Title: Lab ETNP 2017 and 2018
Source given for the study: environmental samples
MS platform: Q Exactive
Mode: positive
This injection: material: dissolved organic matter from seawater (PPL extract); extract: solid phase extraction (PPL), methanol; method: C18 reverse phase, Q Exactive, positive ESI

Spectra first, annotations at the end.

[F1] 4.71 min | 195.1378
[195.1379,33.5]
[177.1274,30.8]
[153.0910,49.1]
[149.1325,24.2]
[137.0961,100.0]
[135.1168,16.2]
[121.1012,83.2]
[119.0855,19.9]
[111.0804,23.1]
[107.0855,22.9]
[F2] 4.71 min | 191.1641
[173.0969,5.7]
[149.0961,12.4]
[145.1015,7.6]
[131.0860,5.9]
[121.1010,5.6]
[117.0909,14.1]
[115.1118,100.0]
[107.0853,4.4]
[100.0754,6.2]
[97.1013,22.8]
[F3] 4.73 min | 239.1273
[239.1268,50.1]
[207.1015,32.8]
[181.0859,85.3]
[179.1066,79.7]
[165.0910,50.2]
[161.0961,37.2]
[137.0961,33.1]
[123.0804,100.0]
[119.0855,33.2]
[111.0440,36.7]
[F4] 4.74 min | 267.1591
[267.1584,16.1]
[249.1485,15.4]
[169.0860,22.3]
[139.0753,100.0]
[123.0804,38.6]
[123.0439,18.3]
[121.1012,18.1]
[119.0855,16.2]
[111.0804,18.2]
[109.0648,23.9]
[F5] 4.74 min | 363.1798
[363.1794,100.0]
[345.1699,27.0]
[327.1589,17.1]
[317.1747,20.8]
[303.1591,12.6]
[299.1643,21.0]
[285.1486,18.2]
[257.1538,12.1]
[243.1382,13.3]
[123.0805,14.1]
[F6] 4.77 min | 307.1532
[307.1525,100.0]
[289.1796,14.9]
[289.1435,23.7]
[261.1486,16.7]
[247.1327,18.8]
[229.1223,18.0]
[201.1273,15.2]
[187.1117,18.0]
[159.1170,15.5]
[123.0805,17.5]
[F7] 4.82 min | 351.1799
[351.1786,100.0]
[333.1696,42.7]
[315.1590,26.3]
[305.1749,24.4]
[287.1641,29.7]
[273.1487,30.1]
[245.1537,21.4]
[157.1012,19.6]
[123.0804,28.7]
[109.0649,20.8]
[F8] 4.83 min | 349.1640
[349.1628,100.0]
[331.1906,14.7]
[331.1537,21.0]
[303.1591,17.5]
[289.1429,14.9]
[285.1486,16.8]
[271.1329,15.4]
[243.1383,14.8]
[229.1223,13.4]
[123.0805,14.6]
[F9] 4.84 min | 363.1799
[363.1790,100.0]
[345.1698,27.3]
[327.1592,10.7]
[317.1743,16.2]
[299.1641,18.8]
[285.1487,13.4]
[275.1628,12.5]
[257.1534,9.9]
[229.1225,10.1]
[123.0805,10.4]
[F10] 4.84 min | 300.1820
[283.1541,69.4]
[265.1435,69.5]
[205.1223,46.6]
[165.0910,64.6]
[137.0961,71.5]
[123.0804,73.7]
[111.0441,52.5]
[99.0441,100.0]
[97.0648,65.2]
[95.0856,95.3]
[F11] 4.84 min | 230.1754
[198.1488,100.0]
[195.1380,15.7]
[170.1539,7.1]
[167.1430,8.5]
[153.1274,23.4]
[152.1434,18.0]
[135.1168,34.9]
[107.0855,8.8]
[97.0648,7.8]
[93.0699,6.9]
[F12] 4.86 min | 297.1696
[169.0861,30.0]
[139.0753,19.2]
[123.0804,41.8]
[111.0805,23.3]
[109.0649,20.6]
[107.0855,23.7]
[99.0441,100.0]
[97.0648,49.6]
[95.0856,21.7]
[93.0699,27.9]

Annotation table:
F1 (195.1378): Composition C12H19O2+; not identified further.
Assigned peaks: 195.1379 = precursor; 177.1274 = C12H17O+ (H2O lost); 153.0910 = C9H13O2+ (C3H6 lost); 149.1325 = C11H17+ (CH2O2 lost); 137.0961 = C9H13O+ (C3H6O lost); 135.1168 = C10H15+ (C2H4O2 lost); 119.0855 = C9H11+ (C3H8O2 lost); 111.0804 = C7H11O+ (C5H8O lost); 107.0855 = C8H11+ (C4H8O2 lost)
F2 (191.1641): Likely formula C10H22O3 ([M+H]+, ion C10H23O3+). Class: Organooxygen compounds.
Assigned peaks: 117.0909 = C6H13O2+ (C4H10O lost); 115.1118 = C7H15O+ (C3H8O2 lost); 107.0853 = C8H11+ (C2H12O3 lost); 97.1013 = C7H13+ (C3H10O3 lost)
F3 (239.1273): Composition C13H19O4+; not identified further.
Assigned peaks: 239.1268 = precursor; 207.1015 = C12H15O3+ (CH4O lost); 181.0859 = C10H13O3+ (C3H6O lost); 179.1066 = C11H15O2+ (C2H4O2 lost); 165.0910 = C10H13O2+ (C3H6O2 lost); 161.0961 = C11H13O+ (C2H6O3 lost); 137.0961 = C9H13O+; 119.0855 = C9H11+; 111.0440 = C6H7O2+
F4 (267.1591): Composition C15H23O4+; not identified further.
Assigned peaks: 267.1584 = precursor; 249.1485 = C15H21O3+ (H2O lost); 169.0860 = C9H13O3+ (C6H10O lost); 139.0753 = C8H11O2+; 123.0439 = C7H7O2+; 119.0855 = C9H11+; 111.0804 = C7H11O+; 109.0648 = C7H9O+
F5 (363.1798): Composition C20H27O6+; not identified further.
Assigned peaks: 363.1794 = precursor; 345.1699 = C20H25O5+ (H2O lost); 327.1589 = C20H23O4+ (2 H2O lost); 317.1747 = C19H25O4+ (CH2O2 lost); 303.1591 = C18H23O4+ (C2H4O2 lost); 299.1643 = C19H23O3+ (CH2O2 + H2O lost); 285.1486 = C18H21O3+ (C2H6O3 lost); 257.1538 = C17H21O2+; 243.1382 = C16H19O2+
F6 (307.1532): Composition C17H23O5+; not identified further.
Assigned peaks: 307.1525 = precursor; 289.1435 = C17H21O4+ (H2O lost); 261.1486 = C16H21O3+ (CH2O2 lost); 247.1327 = C15H19O3+ (C2H4O2 lost); 229.1223 = C15H17O2+ (C2H6O3 lost); 201.1273 = C14H17O+; 187.1117 = C13H15O+; 159.1170 = C12H15+
F7 (351.1799): Composition C19H27O6+; not identified further.
Assigned peaks: 351.1786 = precursor; 333.1696 = C19H25O5+ (H2O lost); 315.1590 = C19H23O4+ (2 H2O lost); 305.1749 = C18H25O4+ (CH2O2 lost); 287.1641 = C18H23O3+ (CH2O2 + H2O lost); 273.1487 = C17H21O3+ (C2H6O3 lost); 245.1537 = C16H21O2+; 157.1012 = C12H13+; 109.0649 = C7H9O+
F8 (349.1640): Composition C19H25O6+; not identified further.
Assigned peaks: 349.1628 = precursor; 331.1537 = C19H23O5+ (H2O lost); 303.1591 = C18H23O4+ (CH2O2 lost); 289.1429 = C17H21O4+ (C2H4O2 lost); 285.1486 = C18H21O3+ (CH2O2 + H2O lost); 271.1329 = C17H19O3+ (C2H6O3 lost); 243.1383 = C16H19O2+; 229.1223 = C15H17O2+
F9 (363.1799): Composition C20H27O6+; not identified further.
Assigned peaks: 363.1790 = precursor; 345.1698 = C20H25O5+ (H2O lost); 327.1592 = C20H23O4+ (2 H2O lost); 317.1743 = C19H25O4+ (CH2O2 lost); 299.1641 = C19H23O3+ (CH2O2 + H2O lost); 285.1487 = C18H21O3+ (C2H6O3 lost); 257.1534 = C17H21O2+; 229.1225 = C15H17O2+
F10 (300.1820): Likely formula C15H22O5 ([M+NH4]+, ion C15H26NO5+).
Assigned peaks: 283.1541 = C15H23O5+ (NH3 lost); 265.1435 = C15H21O4+ (H2O + NH3 lost); 205.1223 = C13H17O2+ (C2H9NO3 lost); 165.0910 = C10H13O2+; 137.0961 = C9H13O+; 111.0441 = C6H7O2+; 99.0441 = C5H7O2+; 97.0648 = C6H9O+; 95.0856 = C7H11+
F11 (230.1754): Composition C12H24NO3+; not identified further. Class: Fatty Acyls.
Assigned peaks: 198.1488 = C11H20NO2+ (CH4O lost); 195.1380 = C12H19O2+ (H2O + NH3 lost); 170.1539 = C10H20NO+ (C2H4O2 lost); 167.1430 = C11H19O+ (CH5NO2 lost); 153.1274 = C10H17O+ (C2H7NO2 lost); 152.1434 = C10H18N+ (C2H6O3 lost); 135.1168 = C10H15+ (C2H9NO3 lost); 107.0855 = C8H11+; 97.0648 = C6H9O+; 93.0699 = C7H9+
F12 (297.1696): Composition C16H25O5+; not identified further.
Assigned peaks: 169.0861 = C9H13O3+; 139.0753 = C8H11O2+; 111.0805 = C7H11O+; 109.0649 = C7H9O+; 107.0855 = C8H11+; 99.0441 = C5H7O2+; 97.0648 = C6H9O+; 95.0856 = C7H11+; 93.0699 = C7H9+
